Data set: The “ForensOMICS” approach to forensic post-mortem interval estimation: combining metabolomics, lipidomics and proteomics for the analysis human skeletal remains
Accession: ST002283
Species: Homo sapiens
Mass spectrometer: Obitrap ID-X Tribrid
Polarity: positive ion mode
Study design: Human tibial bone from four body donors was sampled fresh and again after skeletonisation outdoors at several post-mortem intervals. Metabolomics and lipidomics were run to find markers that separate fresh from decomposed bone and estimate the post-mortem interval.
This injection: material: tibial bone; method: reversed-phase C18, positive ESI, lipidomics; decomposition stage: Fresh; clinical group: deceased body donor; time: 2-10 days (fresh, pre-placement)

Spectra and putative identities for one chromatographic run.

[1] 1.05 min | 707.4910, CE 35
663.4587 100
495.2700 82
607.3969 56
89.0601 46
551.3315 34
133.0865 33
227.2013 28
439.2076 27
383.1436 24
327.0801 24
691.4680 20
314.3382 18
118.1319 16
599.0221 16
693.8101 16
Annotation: No annotation.

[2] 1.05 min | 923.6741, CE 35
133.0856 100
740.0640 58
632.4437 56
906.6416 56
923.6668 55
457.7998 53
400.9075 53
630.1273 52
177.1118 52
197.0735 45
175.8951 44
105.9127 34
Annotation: Unknown.

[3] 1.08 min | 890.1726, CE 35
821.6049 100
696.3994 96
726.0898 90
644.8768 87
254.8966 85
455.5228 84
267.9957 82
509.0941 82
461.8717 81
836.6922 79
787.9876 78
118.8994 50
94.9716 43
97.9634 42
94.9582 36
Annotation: Unknown.

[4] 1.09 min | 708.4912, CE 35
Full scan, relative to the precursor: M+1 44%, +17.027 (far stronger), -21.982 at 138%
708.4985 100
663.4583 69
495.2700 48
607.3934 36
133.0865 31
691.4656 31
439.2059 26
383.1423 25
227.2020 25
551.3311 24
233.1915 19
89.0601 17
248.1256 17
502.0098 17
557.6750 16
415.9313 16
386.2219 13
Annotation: Not annotated.

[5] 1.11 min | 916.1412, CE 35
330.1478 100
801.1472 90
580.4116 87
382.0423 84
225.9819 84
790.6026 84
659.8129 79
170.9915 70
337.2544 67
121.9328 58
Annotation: Unknown.

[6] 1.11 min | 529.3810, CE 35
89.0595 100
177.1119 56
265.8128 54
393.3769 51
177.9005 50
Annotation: No annotation.

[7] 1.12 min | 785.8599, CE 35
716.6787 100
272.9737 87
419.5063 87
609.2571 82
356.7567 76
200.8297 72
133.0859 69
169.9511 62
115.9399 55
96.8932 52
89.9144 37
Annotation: Unknown.

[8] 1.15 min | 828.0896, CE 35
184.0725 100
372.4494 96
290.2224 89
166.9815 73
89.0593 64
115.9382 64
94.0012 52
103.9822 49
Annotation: No annotation.

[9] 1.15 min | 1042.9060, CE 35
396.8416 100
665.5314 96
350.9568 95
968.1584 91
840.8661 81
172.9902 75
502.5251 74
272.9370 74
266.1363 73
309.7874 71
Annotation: Unknown.

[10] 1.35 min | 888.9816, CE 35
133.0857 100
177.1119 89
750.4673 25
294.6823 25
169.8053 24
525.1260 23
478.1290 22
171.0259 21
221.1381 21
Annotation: No annotation.

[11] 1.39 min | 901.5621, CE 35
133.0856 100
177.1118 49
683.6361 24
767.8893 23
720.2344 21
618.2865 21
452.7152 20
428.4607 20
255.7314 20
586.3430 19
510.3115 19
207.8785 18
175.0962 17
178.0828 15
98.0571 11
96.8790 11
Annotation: No confident match or formula.

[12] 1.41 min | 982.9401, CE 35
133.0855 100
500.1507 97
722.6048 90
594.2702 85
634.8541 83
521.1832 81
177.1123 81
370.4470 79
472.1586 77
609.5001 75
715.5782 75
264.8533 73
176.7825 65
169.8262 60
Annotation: Unassigned.

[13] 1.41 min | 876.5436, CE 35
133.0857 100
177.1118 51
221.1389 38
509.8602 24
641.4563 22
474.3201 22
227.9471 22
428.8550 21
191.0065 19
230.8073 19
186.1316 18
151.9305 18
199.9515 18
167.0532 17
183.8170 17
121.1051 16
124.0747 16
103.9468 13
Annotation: Unassigned.

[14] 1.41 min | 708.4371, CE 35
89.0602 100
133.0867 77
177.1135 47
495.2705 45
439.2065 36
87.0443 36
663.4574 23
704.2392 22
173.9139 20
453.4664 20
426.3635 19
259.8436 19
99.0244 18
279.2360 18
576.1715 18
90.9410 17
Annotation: Unassigned.

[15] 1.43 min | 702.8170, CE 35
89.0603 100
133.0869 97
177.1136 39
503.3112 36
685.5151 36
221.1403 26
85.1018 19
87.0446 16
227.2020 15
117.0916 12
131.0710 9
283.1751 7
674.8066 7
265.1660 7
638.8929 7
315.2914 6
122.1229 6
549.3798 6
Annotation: No annotation.

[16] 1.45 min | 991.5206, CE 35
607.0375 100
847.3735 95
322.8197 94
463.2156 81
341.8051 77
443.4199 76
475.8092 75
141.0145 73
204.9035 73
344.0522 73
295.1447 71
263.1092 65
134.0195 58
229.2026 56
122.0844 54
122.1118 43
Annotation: Unassigned.

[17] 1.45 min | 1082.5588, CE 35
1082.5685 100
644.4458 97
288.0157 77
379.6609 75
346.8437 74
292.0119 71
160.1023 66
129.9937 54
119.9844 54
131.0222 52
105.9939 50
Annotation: No confident match or formula.

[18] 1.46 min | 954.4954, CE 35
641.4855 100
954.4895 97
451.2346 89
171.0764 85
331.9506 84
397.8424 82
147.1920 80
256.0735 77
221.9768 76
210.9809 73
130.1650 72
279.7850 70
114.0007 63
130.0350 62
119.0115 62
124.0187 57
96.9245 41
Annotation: Not annotated.

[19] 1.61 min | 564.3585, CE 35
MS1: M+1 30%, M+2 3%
89.0595 100 C4H9O2+
133.0857 87 C6H13O3+
547.3317 39 C24H51O13+ (loss of NH3)
177.1119 27 C8H17O4+
87.0439 11 C4H7O2+
221.1382 8 C10H21O5+
564.3589 6 C24H54NO13+ (precursor)
283.1750 4
503.3064 4 C22H47O12+ (loss of C2H7NO)
175.0963 4 C8H15O4+
131.0701 4 C6H11O3+
Annotation: Level 3: C24H50O13 | [M+NH4]+ | dodecaethylene glycol or isomer | OCCOCCOCCOCCOCCOCCOCCOCCOCCOCCOCCOCCO

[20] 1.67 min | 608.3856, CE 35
133.0856 100 C6H13O3+
89.0595 90 C4H9O2+
103.0751 69 C5H11O2+
177.1119 43 C8H17O4+
591.3579 41 C26H55O14+ (loss of NH3)
147.1012 38 C7H15O3+
147.0469 33
191.0731 30 C14H9N+•
87.0438 18 C4H7O2+
235.0993 12 C16H13NO+•
95.0157 11
117.0908 10 C6H13O2+
608.3808 10 C26H58NO14+ (precursor)
221.1379 9 C10H21O5+
129.1023 9
127.0863 9
573.3260 8
265.1637 7 C12H25O6+
Annotation: Composition C26H58NO14+; not identified further. Confidence 1.00.

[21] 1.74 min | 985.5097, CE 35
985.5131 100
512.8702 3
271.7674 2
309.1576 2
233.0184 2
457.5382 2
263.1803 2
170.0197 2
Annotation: Unassigned.

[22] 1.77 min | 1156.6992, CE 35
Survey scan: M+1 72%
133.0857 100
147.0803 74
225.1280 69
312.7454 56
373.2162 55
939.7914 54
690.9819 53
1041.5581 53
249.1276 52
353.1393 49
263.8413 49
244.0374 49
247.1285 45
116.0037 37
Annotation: Not annotated.

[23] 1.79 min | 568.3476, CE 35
89.0595 100 C4H9O2+
133.0856 65 C6H13O3+
105.0697 40 C8H9+
121.0646 39 C8H9O+
177.1118 29 C8H17O4+
86.0963 23
129.1021 18
73.0283 15 C3H5O2+
115.0864 15
87.0440 13 C4H7O2+
551.3232 11
184.0728 11 C9H12O4+•
183.1489 10
155.0813 10
171.1494 9
221.1386 9 C10H21O5+
291.8098 8
102.0673 8
Annotation: Composition C30H50NO9+; not identified further. Confidence 0.94.

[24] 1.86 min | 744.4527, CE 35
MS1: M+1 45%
105.0696 100 C8H9+
133.0857 89 C6H13O3+
121.0645 86 C8H9O+
89.0595 79 C4H9O2+
744.4510 53 C38H66NO13+ (precursor)
269.1534 50 C18H21O2+
727.4254 33 C38H63O13+ (loss of NH3)
177.1118 32 C8H17O4+
147.0802 24 C10H11O+
225.1270 20 C16H17O+
221.1378 20 C10H21O5+
131.0853 18 C10H11+
313.1803 13 C20H25O3+
87.0438 12 C4H7O2+
223.1112 11 C16H15O+
119.0489 10 C8H7O+
175.0962 9 C8H15O4+
165.0906 8 C10H13O2+
Annotation: Ion C38H66NO13+, likely [M+NH4]+ of C38H62O13; structure open. Confidence 0.89.

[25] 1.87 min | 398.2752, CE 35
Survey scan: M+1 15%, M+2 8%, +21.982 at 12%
103.0751 100 C5H11O2+
87.0438 36 C4H7O2+
147.1013 35 C7H15O3+
129.0908 28 C7H13O2+
89.0595 25 C4H9O2+
133.0857 21 C6H13O3+
70.0650 20
398.2772 19 C18H40NO8+ (precursor)
85.0646 14 C5H9O+
72.0807 10
129.1019 10
173.1173 8 C9H17O3+
86.0964 8
128.0704 7
117.0908 7 C6H13O2+
357.1465 7
73.0646 6 C4H9O+
127.0861 6
Annotation: Composition C18H40NO8+; not identified further. Confidence 1.00.

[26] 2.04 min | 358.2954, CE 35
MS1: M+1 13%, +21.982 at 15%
256.2635 100 C16H34NO+
186.2216 61 C12H28N+
270.2791 53 C17H36NO+ (loss of C3H4O3)
242.2479 37 C15H32NO+
184.2060 26 C12H26N+
295.2266 21 C18H31O3+ (loss of C2H9NO)
95.0854 19 C7H11+
277.2152 16 C18H29O2+ (loss of C2H11NO2)
81.0697 15 C6H9+
207.7885 14
Annotation: Best ion formula, uncertain: C20H40NO4+. Confidence 0.70.

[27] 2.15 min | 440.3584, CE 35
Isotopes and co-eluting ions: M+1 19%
89.0593 100 C4H9O2+
133.0855 72 C6H13O3+
423.3321 65 C22H47O7+ (loss of NH3)
283.1747 49 C12H27O7+
85.1008 39 C6H13+
71.0852 30 C5H11+
177.1117 27 C8H17O4+
229.2157 11 C14H29O2+
273.2418 7
83.0851 7 C6H11+
239.1483 7 C10H23O6+
221.1378 4 C10H21O5+
195.1222 4 C8H19O5+
379.3062 4
141.1635 3
335.2790 3
Annotation: Ion C22H50NO7+, likely [M+NH4]+ of C22H46O7; structure open. Confidence 0.97.
Candidates for C22H46O7 [M+NH4]+, with the chance of each: CCCCCCCCCCOCCOCCOCCOCCOCCOCCO, p=0.45; CC(C)CCCCCCCOCCOCCOCCOCCOCCOCCO, p=0.06; something else, p=0.49

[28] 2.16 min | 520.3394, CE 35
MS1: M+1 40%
184.0731 100 C5H15NO4P+
520.3391 16 C26H51NO7P+ (precursor)
104.1069 10 C5H14NO+
86.0963 10 C5H12N+
124.9997 6 C2H6O4P+
363.1719 3
502.3290 3
Annotation: Level 3: LPC 18:2 | C26H50NO7P | [M+H]+.

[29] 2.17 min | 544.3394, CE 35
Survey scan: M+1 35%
184.0731 100 C5H15NO4P+
544.3389 52 C28H51NO7P+ (precursor)
104.1069 48 C5H14NO+
86.0963 18 C5H12N+
124.9996 10 C2H6O4P+
526.3287 9 C28H49NO6P+ (loss of H2O)
Annotation: LPC 20:4, C28H50NO7P, [M+H]+; lysophosphatidylcholine by its class-specific fragments.
